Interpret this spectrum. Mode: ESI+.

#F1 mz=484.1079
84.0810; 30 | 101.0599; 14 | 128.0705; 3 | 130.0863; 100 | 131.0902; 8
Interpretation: Level 4: C20H22NO13+. Eluted at 528 s.
Fragment ions: m/z 101.0599 C5H9O2+

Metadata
Source given for the study: environmental samples
Acquired on: Q Exactive
Preparation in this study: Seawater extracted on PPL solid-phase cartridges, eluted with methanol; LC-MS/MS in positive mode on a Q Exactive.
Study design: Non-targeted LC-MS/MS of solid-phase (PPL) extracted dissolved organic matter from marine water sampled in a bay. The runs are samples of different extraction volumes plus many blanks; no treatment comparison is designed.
Extract: PPL solid-phase extraction
Material: seawater dissolved organic matter
Method: positive mode
Title: Marine DOM Hawaii K-Bay Survey
